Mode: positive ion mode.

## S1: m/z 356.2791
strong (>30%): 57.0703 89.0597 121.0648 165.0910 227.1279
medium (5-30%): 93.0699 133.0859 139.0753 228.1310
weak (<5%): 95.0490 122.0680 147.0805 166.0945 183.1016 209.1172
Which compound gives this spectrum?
Ion formula C20H38NO4+; adduct and structure open. Likely class: Benzene and substituted derivatives. Eluted at 385 s.

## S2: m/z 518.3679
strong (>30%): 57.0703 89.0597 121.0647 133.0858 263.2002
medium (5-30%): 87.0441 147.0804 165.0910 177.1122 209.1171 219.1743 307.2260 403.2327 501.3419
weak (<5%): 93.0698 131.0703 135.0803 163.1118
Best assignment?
Assigned ions: 263.2002 C17H27O2+, 121.0647 C8H9O+, 57.0703 C4H9+. Likely formula C27H48O8 ([M+NH4]+, ion C27H52NO8+). Eluted at 370 s.

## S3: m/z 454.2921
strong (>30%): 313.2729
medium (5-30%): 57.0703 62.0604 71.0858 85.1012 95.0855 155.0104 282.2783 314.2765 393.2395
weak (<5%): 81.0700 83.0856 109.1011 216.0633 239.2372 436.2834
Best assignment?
Level 3: LPE 16:0 | C21H44NO7P | [M+H]+. Eluted at 371 s.

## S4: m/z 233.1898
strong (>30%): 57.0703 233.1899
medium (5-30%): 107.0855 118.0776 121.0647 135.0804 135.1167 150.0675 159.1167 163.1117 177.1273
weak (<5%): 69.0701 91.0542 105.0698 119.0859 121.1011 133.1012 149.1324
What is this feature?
Ion formula C16H25O+; adduct and structure open. May be an in-source fragment. Eluted at 384 s.

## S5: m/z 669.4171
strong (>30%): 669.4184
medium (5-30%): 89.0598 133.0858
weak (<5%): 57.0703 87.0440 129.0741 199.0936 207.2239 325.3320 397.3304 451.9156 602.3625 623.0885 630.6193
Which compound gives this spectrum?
Likely formula C34H62O11 ([M+Na]+, ion C34H62NaO11+). Another ion of the same compound would help confirm this. Eluted at 400 s.

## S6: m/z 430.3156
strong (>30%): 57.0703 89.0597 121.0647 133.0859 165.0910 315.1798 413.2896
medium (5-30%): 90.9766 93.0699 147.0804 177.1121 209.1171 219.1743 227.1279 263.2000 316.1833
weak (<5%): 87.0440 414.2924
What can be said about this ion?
Likely formula C23H40O6 ([M+NH4]+, ion C23H44NO6+). Eluted at 371 s.

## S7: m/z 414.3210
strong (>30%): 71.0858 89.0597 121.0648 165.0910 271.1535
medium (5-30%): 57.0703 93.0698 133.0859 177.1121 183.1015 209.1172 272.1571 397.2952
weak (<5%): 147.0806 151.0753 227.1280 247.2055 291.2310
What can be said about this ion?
Ion formula C23H44NO5+; adduct and structure open. Eluted at 404 s.

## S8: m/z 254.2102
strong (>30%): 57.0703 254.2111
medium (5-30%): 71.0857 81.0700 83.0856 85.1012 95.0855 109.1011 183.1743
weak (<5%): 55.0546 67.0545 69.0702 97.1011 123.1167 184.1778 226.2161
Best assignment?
Ion formula C15H28NO2+; adduct and structure open. Eluted at 365 s.

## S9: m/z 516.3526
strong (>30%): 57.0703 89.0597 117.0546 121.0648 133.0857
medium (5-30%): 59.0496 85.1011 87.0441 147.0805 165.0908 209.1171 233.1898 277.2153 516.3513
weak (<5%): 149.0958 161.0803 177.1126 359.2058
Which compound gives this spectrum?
Likely formula C27H46O8 ([M+NH4]+, ion C27H50NO8+). Eluted at 419 s.
Candidates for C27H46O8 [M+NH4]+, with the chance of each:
COC(=O)COCCOCCOCCOCCOCCOc1ccc(C(C)(C)CC(C)(C)C)cc1 (in silico), p=0.23
something else, p=0.77

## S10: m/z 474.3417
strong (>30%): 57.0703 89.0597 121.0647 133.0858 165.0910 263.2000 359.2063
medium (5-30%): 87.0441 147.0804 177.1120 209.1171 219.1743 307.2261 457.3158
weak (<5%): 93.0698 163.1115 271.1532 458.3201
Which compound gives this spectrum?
Likely formula C25H44O7 ([M+NH4]+, ion C25H48NO7+). Eluted at 371 s.

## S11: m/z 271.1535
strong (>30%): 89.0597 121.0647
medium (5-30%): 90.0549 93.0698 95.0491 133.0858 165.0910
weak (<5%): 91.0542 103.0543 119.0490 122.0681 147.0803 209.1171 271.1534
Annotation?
Ion formula C14H23O5+; adduct and structure open. May be an in-source fragment. Eluted at 386 s.

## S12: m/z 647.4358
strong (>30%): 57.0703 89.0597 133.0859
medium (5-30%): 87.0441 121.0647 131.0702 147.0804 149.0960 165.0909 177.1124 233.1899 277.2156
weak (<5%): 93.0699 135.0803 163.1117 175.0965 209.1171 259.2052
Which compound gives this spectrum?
Main product ions: 277.2156 C18H29O2+, 233.1899 C16H25O+, 133.0859 C6H13O3+, 89.0597 C4H9O2+, 87.0441 C4H7O2+, 57.0703 C4H9+. Ion formula C34H63O11+; adduct and structure open. Eluted at 382 s.

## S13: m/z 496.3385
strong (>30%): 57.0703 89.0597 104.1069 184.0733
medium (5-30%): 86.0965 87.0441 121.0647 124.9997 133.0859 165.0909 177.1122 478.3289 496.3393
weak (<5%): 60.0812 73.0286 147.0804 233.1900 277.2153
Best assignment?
LPC 16:0, C24H50NO7P, [M+H]+; lysophosphatidylcholine by its class-specific fragments. Eluted at 376 s.

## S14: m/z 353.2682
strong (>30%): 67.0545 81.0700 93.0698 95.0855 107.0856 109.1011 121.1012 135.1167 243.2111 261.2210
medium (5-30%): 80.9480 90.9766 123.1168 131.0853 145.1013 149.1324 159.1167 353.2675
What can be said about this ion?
Peaks explained: 261.2210 C18H29O+, 135.1167 C10H15+, 121.1012 C9H13+, 95.0855 C7H11+, 81.0700 C6H9+, 67.0545 C5H7+. Lipid MG 18:3 (C21H36O4, [M+H]+); chains and positions are not fixed. Eluted at 415 s.

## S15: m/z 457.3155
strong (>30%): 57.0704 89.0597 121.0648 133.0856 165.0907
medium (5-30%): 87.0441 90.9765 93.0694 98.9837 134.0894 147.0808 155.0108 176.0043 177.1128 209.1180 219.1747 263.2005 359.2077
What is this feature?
Likely formula C25H44O7 ([M+H]+, ion C25H45O7+). Likely class: Benzene and substituted derivatives. Eluted at 372 s.

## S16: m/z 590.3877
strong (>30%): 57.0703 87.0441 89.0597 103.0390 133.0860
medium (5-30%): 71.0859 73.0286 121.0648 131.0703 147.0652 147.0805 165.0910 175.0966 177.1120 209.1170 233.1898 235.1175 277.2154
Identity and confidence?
Likely formula C30H52O10 ([M+NH4]+, ion C30H56NO10+). Eluted at 387 s.
Candidates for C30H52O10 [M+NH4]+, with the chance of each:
CC(C)(C)CC(C)(C)c1ccc(OCCOCCOCCOCCOCCOCCOCCOCC(=O)O)cc1 (in silico), p=0.18
CCCCCCCCc1ccc(OCCOCCOCCOCCOCCOCCOCCOCC(=O)O)cc1, p=0.07
something else, p=0.75

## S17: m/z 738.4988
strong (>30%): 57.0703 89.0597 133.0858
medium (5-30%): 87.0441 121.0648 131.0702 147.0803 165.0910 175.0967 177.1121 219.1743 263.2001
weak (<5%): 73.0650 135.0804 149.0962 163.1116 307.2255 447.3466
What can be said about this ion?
Assigned ions: 263.2001 C17H27O2+, 219.1743 C15H23O+, 133.0858 C6H13O3+, 89.0597 C4H9O2+, 87.0441 C4H7O2+, 57.0703 C4H9+. Likely formula C37H68O13 ([M+NH4]+, ion C37H72NO13+). Eluted at 370 s.

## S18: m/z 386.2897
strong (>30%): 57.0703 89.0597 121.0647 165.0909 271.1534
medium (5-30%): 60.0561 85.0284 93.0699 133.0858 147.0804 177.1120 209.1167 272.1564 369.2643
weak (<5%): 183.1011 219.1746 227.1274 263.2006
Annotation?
Ion formula C21H40NO5+; adduct and structure open. Eluted at 372 s.

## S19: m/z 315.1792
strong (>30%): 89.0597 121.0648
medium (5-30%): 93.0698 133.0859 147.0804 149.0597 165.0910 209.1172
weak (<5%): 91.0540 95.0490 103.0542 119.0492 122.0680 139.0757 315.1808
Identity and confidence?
Ion formula C16H27O6+; adduct and structure open. Likely class: Phenol ethers. May be an in-source fragment. Eluted at 386 s.

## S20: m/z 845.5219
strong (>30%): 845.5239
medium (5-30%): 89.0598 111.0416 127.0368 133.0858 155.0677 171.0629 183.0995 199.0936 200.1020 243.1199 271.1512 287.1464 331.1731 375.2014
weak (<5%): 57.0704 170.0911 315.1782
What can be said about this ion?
Peaks explained: 271.1512 C12H24NaO5+, 243.1199 C10H20NaO5+, 199.0936 C8H16NaO4+, 155.0677 C6H12NaO3+, 111.0416 C4H8NaO2+, 89.0598 C4H9O2+. Likely formula C42H78O15 ([M+Na]+, ion C42H78NaO15+). Eluted at 380 s.
Candidates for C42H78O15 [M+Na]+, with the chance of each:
Triton X-100.14, CC(C)(C)CC(C)(C)c1ccc(OCCOCCOCCOCCOCCOCCOCCOCCOCCOCCOCCOCCOCCOCCO)cc1, p=0.41
CCCCCCCCc1ccc(OCCOCCOCCOCCOCCOCCOCCOCCOCCOCCOCCOCCOCCOCCO)cc1, p=0.16
something else, p=0.43

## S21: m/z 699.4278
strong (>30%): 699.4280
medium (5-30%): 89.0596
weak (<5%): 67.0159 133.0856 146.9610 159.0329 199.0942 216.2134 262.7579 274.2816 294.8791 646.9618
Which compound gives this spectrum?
Likely formula C35H64O12 ([M+Na]+, ion C35H64NaO12+). Another ion of the same compound would help confirm this. Eluted at 370 s.

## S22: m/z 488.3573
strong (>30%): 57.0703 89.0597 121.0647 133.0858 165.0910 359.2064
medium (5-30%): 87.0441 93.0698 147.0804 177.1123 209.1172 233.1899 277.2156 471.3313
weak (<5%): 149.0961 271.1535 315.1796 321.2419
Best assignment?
Ion formula C26H50NO7+; adduct and structure open. Likely class: Benzene and substituted derivatives. Eluted at 384 s.

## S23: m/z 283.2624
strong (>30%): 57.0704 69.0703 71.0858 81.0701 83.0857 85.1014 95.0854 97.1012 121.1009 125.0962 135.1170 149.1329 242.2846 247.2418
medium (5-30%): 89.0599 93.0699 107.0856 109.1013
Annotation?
Ion formula C18H35O2+; adduct and structure open. Likely class: Fatty Acyls. Eluted at 407 s.

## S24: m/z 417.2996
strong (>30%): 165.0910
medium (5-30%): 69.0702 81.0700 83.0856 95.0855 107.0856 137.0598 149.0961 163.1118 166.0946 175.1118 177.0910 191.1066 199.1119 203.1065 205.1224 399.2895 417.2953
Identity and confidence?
Ion formula C26H41O4+; adduct and structure open. Likely class: Prenol lipids. Eluted at 416 s.

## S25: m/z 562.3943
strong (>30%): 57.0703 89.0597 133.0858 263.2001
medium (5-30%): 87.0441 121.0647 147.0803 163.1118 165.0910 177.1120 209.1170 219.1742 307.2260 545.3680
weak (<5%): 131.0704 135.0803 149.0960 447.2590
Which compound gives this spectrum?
Likely formula C29H52O9 ([M+NH4]+, ion C29H56NO9+). Eluted at 371 s.

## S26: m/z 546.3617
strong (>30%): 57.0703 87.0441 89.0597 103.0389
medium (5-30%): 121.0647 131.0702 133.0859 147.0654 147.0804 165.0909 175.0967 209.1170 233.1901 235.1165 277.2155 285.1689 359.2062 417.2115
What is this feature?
Fragments: 103.0389 C4H7O3+, 89.0597 C4H9O2+, 87.0441 C4H7O2+, 57.0703 C4H9+. Likely formula C28H48O9 ([M+NH4]+, ion C28H52NO9+). Likely class: Benzene and substituted derivatives. Eluted at 387 s.
Candidates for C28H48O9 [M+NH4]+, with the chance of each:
CC(C)(C)CC(C)(C)c1ccc(OCCOCCOCCOCCOCCOCCOCC(=O)O)cc1 (in silico), p=0.22
CCCCCCCCc1ccc(OCCOCCOCCOCCOCCOCCOCC(=O)O)cc1, p=0.06
something else, p=0.72

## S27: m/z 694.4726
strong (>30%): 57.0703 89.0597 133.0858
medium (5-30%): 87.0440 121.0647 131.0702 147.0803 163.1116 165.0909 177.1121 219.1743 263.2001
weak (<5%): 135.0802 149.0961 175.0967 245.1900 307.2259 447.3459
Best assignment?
Likely formula C35H64O12 ([M+NH4]+, ion C35H68NO12+). Eluted at 369 s.

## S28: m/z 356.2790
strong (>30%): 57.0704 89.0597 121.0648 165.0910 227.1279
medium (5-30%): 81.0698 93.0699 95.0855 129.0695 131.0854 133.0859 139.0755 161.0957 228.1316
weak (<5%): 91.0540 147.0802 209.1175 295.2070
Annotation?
Ion formula C20H38NO4+; adduct and structure open. Likely class: Benzene and substituted derivatives. Eluted at 412 s.

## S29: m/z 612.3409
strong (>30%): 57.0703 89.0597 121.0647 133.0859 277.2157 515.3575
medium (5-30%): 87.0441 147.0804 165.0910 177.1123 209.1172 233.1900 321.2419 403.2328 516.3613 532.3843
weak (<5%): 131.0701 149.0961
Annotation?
Fragment formulas: 133.0859 C6H13O3+, 89.0597 C4H9O2+, 57.0703 C4H9+. Ion formula C28H54NO11S+; adduct and structure open. Likely class: Benzene and substituted derivatives. Eluted at 356 s.

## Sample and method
Source: Homo sapiens
Acquired on: Q Exactive
Treatment: stored dry (no buffer)
Material: stool
Method: C18 RP UHPLC positive, Q Exactive
Study: Neurogerm Core buffer-stored samples.
